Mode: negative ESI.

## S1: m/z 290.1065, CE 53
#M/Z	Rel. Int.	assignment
79.9578	100
80.9656	68	HO3S-
232.0662	13
290.1072	8	C12H20NO5S- precursor
91.9885	7
91.9935	6
179.0932	4
104.9905	3
Annotation: Composition C12H20NO5S-; not identified further. Retention 2.7 min.

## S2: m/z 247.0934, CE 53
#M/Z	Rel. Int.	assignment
87.0569	100	C3H7N2O-
91.9924	93
99.0575	79	C4H7N2O-
74.0251	55	C2H4NO2-
203.0674	37	C7H11N2O5-
173.0589	22
191.9643	17
123.9661	16
156.8020	16
58.0297	15	C2H4NO-
60.0746	13
64.8913	13
Annotation: Composition C9H15N2O6-; not identified further. Class: Carboxylic acids and derivatives. Retention 6.2 min.

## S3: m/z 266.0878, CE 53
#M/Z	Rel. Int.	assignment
59.0137	100	C2H3O2-
100.0415	23
71.0140	15	C3H3O2-
101.0251	12	C4H5O3-
119.0366	10
91.9897	8
221.1895	8
70.9709	7
199.7807	7
72.8767	7
255.1927	7
Annotation: Composition C9H16NO8-; not identified further. Class: Organooxygen compounds. Retention 8.5 min.

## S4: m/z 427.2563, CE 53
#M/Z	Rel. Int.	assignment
427.2567	100	C20H35N4O6- precursor
227.1403	41	C11H19N2O3-
61.9883	27
130.0887	27
183.1511	22	C10H19N2O-
114.0578	14
66.0349	11	C4H4N-
169.0987	10	C8H13N2O2-
331.0028	9
356.9695	9
113.0731	9	C5H9N2O-
Annotation: Composition C20H35N4O6-; not identified further. Retention 8.5 min.

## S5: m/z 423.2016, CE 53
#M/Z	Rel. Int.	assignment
387.2243	100	C17H31N4O6-
129.1048	96
186.1265	31
74.0252	29	C2H4NO2-
256.2045	24
116.0733	23
73.0411	18	C2H5N2O-
91.9932	18
91.9885	16
169.1003	15
143.1201	12
242.1878	11	C12H24N3O2-
Annotation: Likely formula C17H32N4O6 ([M+Cl]-, ion C17H32ClN4O6-). Class: Polypeptides. Retention 8.7 min.

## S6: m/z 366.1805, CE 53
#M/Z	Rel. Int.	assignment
330.2032	100	C15H28N3O5-
74.0250	82	C2H4NO2-
91.9908	41	C2H3ClNO-
143.1205	40
242.1878	36	C12H24N3O2-
129.1048	25
115.0891	24
211.1472	17
268.2020	15
77.8771	12
Annotation: Likely formula C15H29N3O5 ([M+Cl]-, ion C15H29ClN3O5-). Retention 8.7 min.
Chance of each structure for C15H29N3O5 [M+Cl]-: 0.11 Val-Leu-Thr, CC(C)CC(NC(=O)C(N)C(C)C)C(=O)NC(C(=O)O)C(C)O; 0.09 Val-Ile-Thr, CCC(C)C(NC(=O)C(N)C(C)C)C(=O)NC(C(=O)O)C(C)O; 0.80 other

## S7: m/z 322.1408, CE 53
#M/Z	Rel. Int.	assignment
73.0409	100	C2H5N2O-
74.0250	36	C2H4NO2-
322.1414	29	C15H20N3O5- precursor
278.1150	23	C13H16N3O4-
160.0784	18
203.0828	12	C11H11N2O2-
186.0568	10	C11H8NO2-
91.9892	8
284.8363	7
83.0259	6	C3H3N2O-
Annotation: Likely formula C15H21N3O5 ([M-H]-, ion C15H20N3O5-). Retention 9.9 min.
Chance of each structure for C15H21N3O5 [M-H]-: 0.17 Thr-Phe-Gly, CC(O)C(N)C(=O)NC(Cc1ccccc1)C(=O)NCC(=O)O; 0.14 Gly-Phe-Thr, CC(O)C(NC(=O)C(Cc1ccccc1)NC(=O)CN)C(=O)O; 0.69 other

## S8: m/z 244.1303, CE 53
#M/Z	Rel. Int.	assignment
244.1307	100	C10H18N3O4- precursor
143.1197	88	C7H15N2O-
73.0411	81	C2H5N2O-
91.9894	80
74.0252	70	C2H4NO2-
107.0828	45	C3H11N2O2-
225.1262	43
69.9832	38
Annotation: Likely formula C10H19N3O4 ([M-H]-, ion C10H18N3O4-). Class: Carboxylic acids and derivatives. Retention 10.3 min.
Chance of each structure for C10H19N3O4 [M-H]-: 0.14 Gly-Leu-Gly, CC(C)CC(NC(=O)CN)C(=O)NCC(=O)O; 0.05 Gly-Ile-Gly, CCC(C)C(NC(=O)CN)C(=O)NCC(=O)O; 0.81 other

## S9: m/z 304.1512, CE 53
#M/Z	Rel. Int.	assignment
74.0249	100	C2H4NO2-
129.1051	83
304.1523	79	C12H22N3O6- precursor
186.1268	42
73.0411	27	C2H5N2O-
260.1258	26	C10H18N3O5-
91.9928	24
173.0946	14
247.8666	12
100.0206	12
155.0841	12
Annotation: Likely formula C12H23N3O6 ([M-H]-, ion C12H22N3O6-). Retention 11.1 min.
Chance of each structure for C12H23N3O6 [M-H]-: 0.25 Ser-Val-Thr, CC(C)C(NC(=O)C(N)CO)C(=O)NC(C(=O)O)C(C)O; 0.05 Thr-Val-Ser, CC(C)C(NC(=O)C(N)C(C)O)C(=O)NC(CO)C(=O)O; 0.70 other

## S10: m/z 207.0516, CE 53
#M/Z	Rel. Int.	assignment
73.0296	100	C3H5O2-
161.0471	75
59.0137	48	C2H3O2-
71.0145	41	C3H3O2-
91.9917	39
54.0081	25
Annotation: Composition C7H11O7-; not identified further. Retention 11.9 min.

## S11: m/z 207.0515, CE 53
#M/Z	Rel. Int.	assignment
73.0298	100	C3H5O2-
161.0469	87
71.0136	66	C3H3O2-
59.0139	55	C2H3O2-
50.0116	53
55.9416	50
Annotation: Composition C7H11O7-; not identified further. Retention 12.2 min.

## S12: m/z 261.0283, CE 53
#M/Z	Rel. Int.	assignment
80.9655	100	HO3S-
59.0137	88	C2H3O2-
71.0140	32	C3H3O2-
89.0250	14	C3H5O3-
179.0580	10
162.8244	9
144.8944	9
119.9581	9
113.0259	9
85.0297	9	C4H5O2-
55.9794	7
61.9407	7
Annotation: Best formula C6H14O9S as [M-H]-; not identified further. Retention 12.8 min.

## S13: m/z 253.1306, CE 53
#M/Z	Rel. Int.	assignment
81.0460	100	C4H5N2-
110.0737	67
253.1319	50	C11H17N4O3- precursor
115.0891	37
91.9943	21
Annotation: Likely formula C11H18N4O3 ([M-H]-, ion C11H17N4O3-). Class: Carboxylic acids and derivatives. Retention 15.8 min.
Chance of each structure for C11H18N4O3 [M-H]-: 0.48 valylhistidine, CC(C)C(N)C(=O)NC(Cc1cnc[nH]1)C(=O)O; 0.52 other

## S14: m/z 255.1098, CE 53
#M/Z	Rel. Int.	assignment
110.0736	100
81.0462	47	C4H5N2-
80.0384	36	C4H4N2-•
154.0639	34	C8H10O3-•
73.0408	33	C2H5N2O-
91.9912	30
93.0466	24	C5H5N2-
255.1117	21	C10H15N4O4- precursor
61.9883	19
199.1938	17
Annotation: Composition C10H15N4O4-; not identified further. Retention 17.2 min.

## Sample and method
Mass spectrometer: Thermo Q Exactive Orbitrap
Study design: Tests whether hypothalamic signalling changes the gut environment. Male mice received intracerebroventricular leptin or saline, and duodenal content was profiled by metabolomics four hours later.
Run type: pooled QC
Run details: treatment group: Quality Control; chromatography: HILIC; Merck SeQuant ZIC-HILIC (150 x 2.1 mm, 5 µm); sample source: Quality Control; material: Duodenum
Data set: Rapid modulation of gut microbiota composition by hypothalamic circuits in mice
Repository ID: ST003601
